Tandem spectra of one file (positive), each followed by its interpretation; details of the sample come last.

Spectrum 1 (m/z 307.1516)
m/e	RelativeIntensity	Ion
67.9528	0.8
81.0699	1.0	C6H9+
85.0284	1.4	C4H5O2+
99.0438	1.0	C5H7O2+
103.0390	1.5	C4H7O3+
135.0804	1.0	C9H11O+
153.0901	1.5
181.0491	2.4	C9H9O4+
247.1307	1.3	C13H20NaO3+ (C2H4O2 lost)
249.1098	22.4	C12H18NaO4+ (C3H6O lost)
289.1418	3.5	C15H22NaO4+ (H2O lost)
307.1511	100.0	C15H24NaO5+ (precursor)
Call: Ion C15H24NaO5+, likely [M+Na]+ of C15H24O5; structure open. Retention time: 2.6 min.

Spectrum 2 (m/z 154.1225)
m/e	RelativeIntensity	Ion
55.0547	3.0	C4H7+ (C5H9NO lost)
56.0500	60.1	C3H6N+ (C6H10O lost)
67.0546	17.5	C5H7+ (C4H9NO lost)
68.0499	1.9
69.0702	11.0	C5H9+ (C4H7NO lost)
70.0654	2.4	C4H8N+ (C5H8O lost)
81.0701	3.1	C6H9+ (C3H7NO lost)
91.0542	12.6	C7H7+ (C2H9NO lost)
93.0699	9.0	C7H9+ (C2H7NO lost)
95.0492	3.9	C6H7O+ (C3H9N lost)
95.0855	6.2	C7H11+ (C2H5NO lost)
108.0808	1.9
109.1012	23.7	C8H13+ (CH3NO lost)
110.0964	2.6	C7H12N+ (C2H4O lost)
111.0804	3.1	C7H11O+ (C2H5N lost)
111.1168	1.9
119.0855	8.7	C9H11+ (H2O + NH3 lost)
123.0439	1.8
125.0961	1.8
136.1120	7.2	C9H14N+ (H2O lost)
137.0961	8.9	C9H13O+ (NH3 lost)
154.1226	100.0	C9H16NO+ (precursor)
Call: Ion formula C9H16NO+; adduct and structure open. Retention time: 2.5 min.

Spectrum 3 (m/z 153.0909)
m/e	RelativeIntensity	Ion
56.9653	2.7
65.0391	3.8
67.0547	4.3	C5H7+ (C4H6O2 lost)
69.0338	2.9
79.0545	7.5	C6H7+ (C3H6O2 lost)
81.0701	3.9
83.0493	2.6
93.0700	9.2	C7H9+ (C2H4O2 lost)
95.0129	3.1
95.0492	100.0	C6H7O+ (C3H6O lost)
107.0492	3.1
107.0856	14.0	C8H11+ (CH2O2 lost)
109.0651	6.7	C7H9O+ (C2H4O lost)
110.0363	18.8	C6H6O2+•
111.0443	15.8	C6H7O2+ (C3H6 lost)
111.0805	13.7	C7H11O+ (C2H2O lost)
125.0598	59.2	C7H9O2+ (C2H4 lost)
125.0959	4.6	C8H13O+ (CO lost)
135.0442	2.6
135.0805	12.3	C9H11O+ (H2O lost)
139.0393	5.1
153.0910	16.3	C9H13O2+ (precursor)
Call: Ion formula C9H13O2+; adduct and structure open. Retention time: 2.0 min.

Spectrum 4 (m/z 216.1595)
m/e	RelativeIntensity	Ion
62.9793	4.1
86.0601	34.2	C4H8NO+
87.0442	21.8	C4H7O2+
95.0856	4.5	C7H11+
98.0601	10.9	C5H8NO+
130.1227	16.5	C7H16NO+ (C4H6O2 lost)
142.1503	4.6
157.0266	14.5
159.2086	4.9
198.1490	100.0	C11H20NO2+ (H2O lost)
216.1593	31.1	C11H22NO3+ (precursor)
Call: Ion C11H22NO3+, likely [M+H]+ of C11H21NO3; structure open. Likely class: Carboxylic acids and derivatives. Retention time: 2.0 min.

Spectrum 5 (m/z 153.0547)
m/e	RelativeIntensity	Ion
65.0389	3.3
67.0546	3.1
69.0339	2.1
79.0545	6.3	C6H7+ (C2H2O3 lost)
81.0700	4.4	C6H9+ (C2O3 lost)
82.0417	1.9
83.0492	2.9
91.0543	2.4
93.0338	2.0
93.0699	10.3
95.0128	5.3	C5H3O2+ (C3H6O lost)
95.0492	100.0	C6H7O+ (C2H2O2 lost)
107.0492	3.2
107.0855	13.5
109.0651	6.3	C7H9O+ (CO2 lost)
110.0363	22.1	C6H6O2+•
111.0442	17.1	C6H7O2+ (C2H2O lost)
111.0805	14.4
125.0598	73.8	C7H9O2+ (CO lost)
125.0961	3.4
135.0805	13.4
153.0548	38.7	C8H9O3+ (precursor)
Call: Ion formula C8H9O3+; adduct and structure open. Retention time: 2.0 min.

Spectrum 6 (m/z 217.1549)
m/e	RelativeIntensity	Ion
60.0448	7.5	C2H6NO+
61.0401	14.9
69.0702	6.4	C5H9+
71.0858	5.3	C5H11+
85.0398	15.3	C3H5N2O+
87.0554	11.0	C3H7N2O+
95.0855	6.9	C7H11+
97.0396	6.1	C4H5N2O+
99.0805	6.2	C6H11O+
112.1122	8.2	C7H14N+
114.1278	7.5	C7H16N+
128.1434	21.8	C8H18N+ (C2H3NO3 lost)
130.1227	8.8	C7H16NO+ (C3H5NO2 lost)
138.1279	21.3	C9H16N+ (CH5NO3 lost)
139.1119	30.7	C9H15O+ (CH6N2O2 lost)
142.1232	16.0	C8H16NO+ (C2H5NO2 lost)
156.1386	40.2	C9H18NO+ (CH3NO2 lost)
157.1225	5.1	C9H17O2+ (CH4N2O lost)
159.1170	6.5
181.1337	62.2	C10H17N2O+ (2 H2O lost)
199.1441	22.4	C10H19N2O2+ (H2O lost)
217.1552	100.0	C10H21N2O3+ (precursor)
Call: Ion formula C10H21N2O3+; adduct and structure open. Retention time: 2.8 min.

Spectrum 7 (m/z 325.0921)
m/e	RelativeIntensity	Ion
53.0391	2.7
69.0337	5.5	C4H5O+
71.0495	2.9
81.0338	37.5	C5H5O+
81.0701	2.8
87.0443	2.7
93.0698	2.4
95.0490	2.6
99.0442	4.4	C5H7O2+
107.0856	3.3
109.0287	16.7	C6H5O2+
123.0423	5.5
123.0802	2.4
127.0389	2.7
140.0468	7.7
155.0705	7.5	C8H11O3+
167.0703	18.0	C9H11O3+
181.0497	100.0	C9H9O4+
225.1100	2.5
251.1252	6.0
307.1522	6.3
325.0933	27.3	C15H17O8+ (precursor)
Call: Ion formula C15H17O8+; adduct and structure open. Retention time: 2.8 min.
Chance of each structure for C15H20O10 [M+H-2H2O]+: 28% COc1cc(C(=O)OCC2OC(O)C(O)C(O)C2O)cc(OC)c1O; 72% other

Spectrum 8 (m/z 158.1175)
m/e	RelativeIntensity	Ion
55.0547	15.2	C4H7+
55.9349	9.8
56.0501	27.7	C3H6N+
69.0702	5.9	C5H9+ (C3H7NO2 lost)
81.0699	8.0	C6H9+ (C2H7NO2 lost)
95.0857	100.0	C7H11+ (CH5NO2 lost)
97.0078	23.0
97.0648	6.0	C6H9O+ (C2H7NO lost)
97.1013	49.0	C7H13+ (CH3NO2 lost)
105.0700	5.6	C8H9+ (2 H2O + NH3 lost)
106.9922	22.4
112.1123	12.5	C7H14N+ (CH2O2 lost)
116.9861	5.6
122.0966	13.6	C8H12N+ (2 H2O lost)
123.0805	16.1	C8H11O+ (H2O + NH3 lost)
125.0027	69.4
128.9509	18.6
135.9454	10.2
140.0340	5.6
140.1071	87.3	C8H14NO+ (H2O lost)
146.9614	9.8
158.1179	33.6	C8H16NO2+ (precursor)
Call: Ion formula C8H16NO2+; adduct and structure open. Retention time: 1.6 min.

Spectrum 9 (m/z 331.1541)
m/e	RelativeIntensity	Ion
91.0544	8.0	C7H7+
119.0494	11.6	C8H7O+
129.0701	5.7	C10H9+
137.0598	51.9	C8H9O2+
149.0599	14.8	C9H9O2+
151.0755	100.0	C9H11O2+
157.0649	10.7	C11H9O+
161.0597	7.9	C10H9O2+
163.0756	22.6	C10H11O2+
189.0911	32.3	C12H13O2+
195.0805	13.1	C14H11O+
221.0611	5.8
221.0961	6.8	C16H13O+
223.0761	9.7
225.0914	6.6	C15H13O2+
227.1069	32.5	C15H15O2+
253.0864	12.4	C16H13O3+ (C3H10O2 lost)
253.1228	15.4	C17H17O2+ (C2H6O3 lost)
255.1020	29.5	C16H15O3+ (C3H8O2 lost)
285.1127	18.7	C17H17O4+ (C2H6O lost)
287.1281	34.8	C17H19O4+ (C2H4O lost)
313.1440	7.6	C19H21O4+ (H2O lost)
Call: Ion formula C19H23O5+; adduct and structure open. Retention time: 2.7 min.

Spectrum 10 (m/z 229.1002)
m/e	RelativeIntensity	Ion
57.0340	1.6
67.0546	4.4	C5H7+
70.0655	4.9	C4H8N+
79.0544	1.6
81.0700	1.7
86.0965	2.0
105.0699	1.5
107.0858	3.6	C8H11+
109.1012	6.5	C8H13+
113.0168	36.5	C4H5N2S+
127.0325	3.0
134.0964	2.1
167.0639	1.5
169.0678	3.3
169.0859	9.7
169.1004	2.1
183.0979	2.0
193.0796	4.4	C10H13N2S+ (2 H2O lost)
201.1250	3.3
207.0859	1.6
211.0902	89.4	C10H15N2OS+ (H2O lost)
229.1007	100.0	C10H17N2O2S+ (precursor)
Call: Ion C10H17N2O2S+, likely [M+H]+ of C10H16N2O2S; structure open. Likely class: Azoles. Retention time: 2.4 min.
Chance of each structure for C10H16N2O2S [M+H]+: 12% Nc1nc(CCCCCCC(=O)O)cs1 (in silico); 88% other

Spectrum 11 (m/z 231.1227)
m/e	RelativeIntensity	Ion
55.0548	16.2	C4H7+
57.0340	12.2	C3H5O+
69.0702	14.0	C5H9+
79.0544	4.5	C6H7+
83.0857	100.0	C6H11+
93.0699	4.4	C7H9+
95.0856	5.0	C7H11+
111.0804	60.3	C7H11O+
121.0646	3.8
129.0909	11.4	C7H13O2+
139.0756	8.3	C8H11O2+ (C3H8O3 lost)
157.0862	24.8	C8H13O3+ (C3H6O2 lost)
171.0331	5.8
171.1170	15.0
173.0963	5.8
175.0276	7.5
175.0966	70.7	C8H15O4+ (C3H4O lost)
185.1731	19.4
195.0324	7.9
213.0433	58.9
213.1279	3.8
231.1212	44.9	C11H19O5+ (precursor)
Call: Ion formula C11H19O5+; adduct and structure open. Retention time: 2.5 min.
Chance of each structure for C11H18O5 [M+H]+: 26% 8-(oxiran-2-ylmethoxy)-8-oxooctanoic acid, O=C(O)CCCCCCC(=O)OCC1CO1; 74% other

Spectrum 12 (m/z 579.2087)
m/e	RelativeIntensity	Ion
51.9071	1.1
69.0339	1.4
84.0069	1.3
94.1126	1.4
140.1196	1.5
145.0647	4.2	C10H9O+
167.0705	100.0	C9H11O3+
173.0599	24.5	C11H9O2+
181.0497	24.7	C9H9O4+
202.7751	1.5
205.0862	6.1	C12H13O3+
233.0810	11.9	C13H13O4+
235.0969	6.2	C13H15O4+
290.7226	1.5
386.7867	1.6
387.1447	13.3	C21H23O7+
417.1551	7.3	C22H25O8+
549.3353	2.1
579.2087	12.3	C28H35O13+ (precursor)
Call: Ion formula C28H35O13+; adduct and structure open. Likely class: Lignan glycosides. Retention time: 2.6 min.
Chance of each structure for C28H36O14 [M+H-H2O]+: 15% COc1cc(C2OCC3(OC4OC(CO)C(O)C(O)C4O)C(c4cc(OC)c(O)c(OC)c4)OCC23)cc(OC)c1O; 85% other

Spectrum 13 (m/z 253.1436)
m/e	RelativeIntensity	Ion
81.0701	24.8	C6H9+
93.0700	22.9	C7H9+
95.0857	14.1	C7H11+
107.0856	17.8	C8H11+
109.0649	31.1	C7H9O+
121.0649	91.1	C8H9O+
127.0756	15.7	C7H11O2+
139.0756	16.1	C8H11O2+
147.1169	22.4	C11H15+
157.1012	17.4	C12H13+ (C2H8O4 lost)
161.1329	15.0	C12H17+ (C2H4O4 lost)
171.1171	24.1	C13H15+ (CH6O4 lost)
175.1122	23.3	C12H15O+ (C2H6O3 lost)
189.1276	25.9	C13H17O+ (CH2O2 + H2O lost)
193.1224	19.3	C12H17O2+ (C2H4O2 lost)
199.1120	45.6	C14H15O+ (3 H2O lost)
207.1379	13.4	C13H19O2+ (CH2O2 lost)
211.0757	14.9
217.1227	100.0	C14H17O2+ (2 H2O lost)
235.0761	17.0
235.1329	47.0	C14H19O3+ (H2O lost)
253.1427	50.6	C14H21O4+ (precursor)
Call: Ion formula C14H21O4+; adduct and structure open. Retention time: 2.7 min.

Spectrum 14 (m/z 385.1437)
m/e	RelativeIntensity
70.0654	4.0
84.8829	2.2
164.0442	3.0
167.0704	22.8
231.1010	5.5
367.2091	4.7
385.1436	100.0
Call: No annotation. Retention time: 2.1 min.

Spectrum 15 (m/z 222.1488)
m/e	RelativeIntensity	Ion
58.0657	5.6	C3H8N+
87.0442	31.7	C4H7O2+
108.0809	11.5	C7H10N+
136.1121	55.5	C9H14N+ (C4H6O2 lost)
158.1829	3.8
222.1493	100.0	C13H20NO2+ (precursor)
Call: Ion formula C13H20NO2+; adduct and structure open. Retention time: 1.9 min.

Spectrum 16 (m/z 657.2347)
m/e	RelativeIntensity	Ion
60.0448	8.1	C2H6NO+
70.0655	5.2	C4H8N+
121.0284	13.9	C7H5O2+
126.0551	16.5	C6H8NO2+
136.0591	5.6
138.0549	100.0	C7H8NO2+
151.0396	6.4	C8H7O3+
167.0335	17.1	C8H7O4+
168.0652	38.5	C8H10NO3+
179.0340	5.6	C9H7O4+
186.0762	18.9	C8H12NO4+
197.0448	10.3	C9H9O5+
204.0868	21.7	C8H14NO5+
239.8552	5.2
256.0815	8.0	C11H14NO6+
274.0923	58.2	C11H16NO7+
292.1027	14.4	C11H18NO8+
332.0925	5.9	C20H14NO4+
337.3460	5.7
366.1369	6.9
543.4323	5.9
588.6575	5.9
Call: 3'-SLN, CC(=O)NC1C(O)OC(CO)C(OC2OC(CO)C(O)C(OC3(C(=O)O)CC(O)C(NC(C)=O)C(C(O)C(O)CO)O3)C2O)C1O or a close isomer (C25H42N2O19, [M+H-H2O]+). Likely class: Organooxygen compounds. Retention time: 2.3 min.
Chance of each structure for C25H42N2O19 [M+H-H2O]+: 10% Adgggg, CC(=O)NC1C(O)CC(OC2C(O)C(CO)OC(OC3C(O)C(CO)OC(O)C3NC(C)=O)C2O)(C(=O)O)OC1C(O)C(O)CO; 9% beta-Galp-(1->3)-[beta-Neup5Ac-(2->6)]-GalpNAc, CC(=O)NC1C(O)CC(OCC2OC(O)C(NC(C)=O)C(OC3OC(CO)C(O)C(O)C3O)C2O)(C(=O)O)OC1C(O)C(O)CO; 8% 3'-SLN, CC(=O)NC1C(O)OC(CO)C(OC2OC(CO)C(O)C(OC3(C(=O)O)CC(O)C(NC(C)=O)C(C(O)C(O)CO)O3)C2O)C1O; 7% CC(=O)NC1C(O)OC(COC2(C(=O)O)CC(O)C(NC(C)=O)C(C(O)C(O)CO)O2)C(OC2OC(CO)C(O)C(O)C2O)C1O; 66% other

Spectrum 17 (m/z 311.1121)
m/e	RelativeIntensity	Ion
70.0654	17.7
99.0442	24.9	C5H7O2+
191.0339	15.9	C10H7O4+
191.0708	12.1	C11H11O3+
192.0785	29.3	C11H12O3+•
197.0809	70.3	C10H13O4+
206.0574	33.3	C11H10O4+•
211.0756	100.0	C14H11O2+
221.0810	93.4	C12H13O4+ (C3H6O3 lost)
223.0960	18.0	C12H15O4+ (C3H4O3 lost)
225.0914	14.5
236.0680	22.0	C12H12O5+•
247.0965	12.5	C14H15O4+ (CH2O2 + H2O lost)
251.0908	26.4	C13H15O5+ (C2H4O2 lost)
251.1273	17.3
253.0861	14.4
255.0313	14.5
263.0906	12.9
267.1189	11.6
275.0903	23.8
293.1003	18.4
311.1116	11.0	C15H19O7+ (precursor)
Call: Formula only (level 4): C15H18O7, [M+H]+. Retention time: 2.1 min.

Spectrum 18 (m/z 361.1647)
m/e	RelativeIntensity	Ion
107.0492	18.2	C7H7O+
121.0649	14.0	C8H9O+
129.0700	11.3	C10H9+
137.0599	12.9	C8H9O2+
151.0756	16.2	C9H11O2+
153.0548	13.2	C8H9O3+
157.0652	18.0	C11H9O+
161.0599	26.0	C10H9O2+
161.0963	11.3	C11H13O+
163.0755	23.6	C10H11O2+
167.0705	60.0	C9H11O3+
177.0911	10.6	C11H13O2+
181.0861	100.0	C10H13O3+
189.0912	81.2	C12H13O2+
225.0914	15.8	C15H13O2+
253.0861	10.6
257.1171	17.1	C16H17O3+
283.0968	10.9	C17H15O4+ (C3H10O2 lost)
285.1125	31.0	C17H17O4+ (C3H8O2 lost)
315.1230	13.6	C18H19O5+ (C2H6O lost)
317.1390	16.7	C18H21O5+ (C2H4O lost)
361.1652	10.3	C20H25O6+ (precursor)
Call: Ion formula C20H25O6+; adduct and structure open. Retention time: 2.8 min.

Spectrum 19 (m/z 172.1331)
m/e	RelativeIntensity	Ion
55.0547	2.1
56.0500	36.1	C3H6N+
67.0546	14.0	C5H7+
69.0702	16.3	C5H9+
70.0654	2.2
71.0494	1.3
81.0700	2.5
83.0856	1.3
91.0542	7.0	C7H7+ (C2H11NO2 lost)
93.0699	5.8	C7H9+ (C2H9NO2 lost)
95.0855	10.5	C7H11+ (C2H7NO2 lost)
109.1012	43.8	C8H13+ (CH5NO2 lost)
110.0965	1.9
111.0804	2.7
111.1168	5.1	C8H15+ (CH3NO2 lost)
119.0855	11.2	C9H11+ (2 H2O + NH3 lost)
125.0961	1.5
126.1277	2.5
136.1121	7.3	C9H14N+ (2 H2O lost)
137.0961	12.1	C9H13O+ (H2O + NH3 lost)
154.1226	100.0	C9H16NO+ (H2O lost)
172.1332	30.9	C9H18NO2+ (precursor)
Call: Ion formula C9H18NO2+; adduct and structure open. Retention time: 2.4 min.

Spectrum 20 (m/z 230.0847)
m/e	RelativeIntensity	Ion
57.0637	2.5
72.0812	16.4	C4H10N+
79.0545	4.5	C6H7+
81.0705	3.3	C6H9+
84.0809	5.8	C5H10N+
86.0968	3.6	C5H12N+
93.0702	4.0	C7H9+
129.1022	9.8
150.8551	2.8
212.0740	61.1	C10H14NO2S+ (H2O lost)
221.0869	8.5
230.0848	100.0	C10H16NO3S+ (precursor)
Call: Ion C10H16NO3S+; neutral C10H15NO3S, RDBE 4; structure open. Retention time: 2.0 min.

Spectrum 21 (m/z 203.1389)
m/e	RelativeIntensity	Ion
55.0547	6.4	C4H7+
60.0448	8.2	C2H6NO+
61.0401	37.4
71.0858	25.5	C5H11+
79.0544	4.7	C6H7+
81.0701	6.1	C6H9+
83.0493	5.5	C5H7O+
85.0398	17.2	C3H5N2O+
87.0555	24.9	C3H7N2O+
89.0346	31.0	C2H5N2O2+
99.0806	20.5	C6H11O+
107.0854	8.7	C8H11+ (CH8N2O3 lost)
114.1278	40.7	C7H16N+ (C2H3NO3 lost)
124.1122	12.4	C8H14N+ (CH5NO3 lost)
125.0962	20.3	C8H13O+ (CH6N2O2 lost)
142.1227	69.6	C8H16NO+ (CH3NO2 lost)
143.1068	10.5	C8H15O2+ (CH4N2O lost)
167.1175	6.9	C9H15N2O+ (2 H2O lost)
168.1020	7.5	C9H14NO2+ (H2O + NH3 lost)
175.0759	5.7
175.1117	5.0
203.1391	100.0	C9H19N2O3+ (precursor)
Call: Ion formula C9H19N2O3+; adduct and structure open. Retention time: 2.1 min.

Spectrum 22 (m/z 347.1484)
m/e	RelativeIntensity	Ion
107.0491	22.7	C7H7O+
121.0647	21.6	C8H9O+
123.0442	14.3	C7H7O2+
129.0699	11.8	C10H9+
137.0597	41.2	C8H9O2+
147.0440	50.4	C9H7O2+
147.0807	20.2	C10H11O+
149.0596	45.3	C9H9O2+
153.0549	22.6	C8H9O3+
157.0653	20.3	C11H9O+
161.0597	11.7	C10H9O2+
167.0340	20.4	C8H7O4+
167.0705	98.2	C9H11O3+
175.0753	100.0	C11H11O2+
179.0701	17.6	C10H11O3+
181.0859	85.9	C10H13O3+
193.0493	13.5	C10H9O4+
193.0853	15.1	C11H13O3+
207.0654	29.1	C11H11O4+
271.0962	13.2	C16H15O4+ (C3H8O2 lost)
299.0924	11.6	C17H15O5+ (C2H8O lost)
301.1070	26.8	C17H17O5+ (C2H6O lost)
Call: Ion formula C19H23O6+; adduct and structure open. Retention time: 2.4 min.

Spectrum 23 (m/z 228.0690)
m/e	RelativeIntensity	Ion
79.0545	8.9	C6H7+
81.0701	3.4	C6H9+
91.0543	3.5	C7H7+
95.0856	4.8	C7H11+
97.0108	19.1	C5H5S+
105.0700	29.1	C8H9+
107.0857	3.7	C8H11+
109.0649	5.6	C7H9O+
111.0264	5.4	C6H7S+
115.0214	4.3	C5H7OS+
123.0806	9.6	C8H11O+
125.0058	6.8	C6H5OS+
125.0421	9.9	C7H9S+
131.0162	5.8	C5H7O2S+ (C5H7NO lost)
133.0649	9.0	C9H9O+ (CH5NO2S lost)
139.0577	19.5	C8H11S+ (C2H3NO3 lost)
143.0163	5.6	C6H7O2S+ (C4H7NO lost)
151.0755	5.2	C9H11O2+ (CH3NOS lost)
157.0684	6.3	C8H13OS+ (C2HNO2 lost)
167.0527	9.1	C9H11OS+ (CH3NO2 lost)
185.0636	3.5	C9H13O2S+ (HNCO lost)
228.0692	100.0	C10H14NO3S+ (precursor)
Call: Ion formula probably C10H14NO3S+. Retention time: 2.6 min.

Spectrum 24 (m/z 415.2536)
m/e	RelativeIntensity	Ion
73.0650	1.3
87.0442	5.8	C4H7O2+
89.0598	100.0	C4H9O2+
107.0704	2.2	C4H11O3+
131.0704	1.4	C6H11O3+
133.0859	52.6	C6H13O3+
177.1122	10.4	C8H17O4+
202.1069	1.1
216.1227	1.5
221.1387	1.1	C10H21O5+
415.2568	1.3	C18H39O10+ (precursor)
Call: C18H38O10, [M+H]+: Nonaethylene glycol or an isomer (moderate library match). OCCOCCOCCOCCOCCOCCOCCOCCOCCO. (Organooxygen compounds). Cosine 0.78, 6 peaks. Retention time: 2.5 min.

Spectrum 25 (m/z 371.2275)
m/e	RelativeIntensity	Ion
73.0650	1.2
87.0442	3.4
88.0393	1.4
89.0597	100.0	C4H9O2+ from *CCOCCO
107.0703	2.3
129.1022	1.1
131.0701	1.1
133.0858	50.5	C6H13O3+ from *CCOCCOCCO
177.1121	10.5	C8H17O4+ from *CCOCCOCCOCCO
371.2309	2.1	C16H35O9+ (precursor)
Call: Octaethylene glycol, OCCOCCOCCOCCOCCOCCOCCOCCO; C16H34O9, [M+H]+. No standard was run. Likely class: Organooxygen compounds. Retention time: 2.3 min.
Chance of each structure for C16H34O9 [M+H]+: 92% Octaethylene glycol, OCCOCCOCCOCCOCCOCCOCCOCCO; 8% other

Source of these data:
Species: Homo sapiens
MS platform: Q Exactive
Preparation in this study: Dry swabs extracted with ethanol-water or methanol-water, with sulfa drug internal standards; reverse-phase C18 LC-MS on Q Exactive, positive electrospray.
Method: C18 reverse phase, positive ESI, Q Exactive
Treatment: bacteriophage therapy with antibiotics
Time: day 34
Clinical group: Staphylococcus aureus device infection
Extract: ethanol-water (1:1)
Material: skin swab
Study: Bacteriophage
Accession: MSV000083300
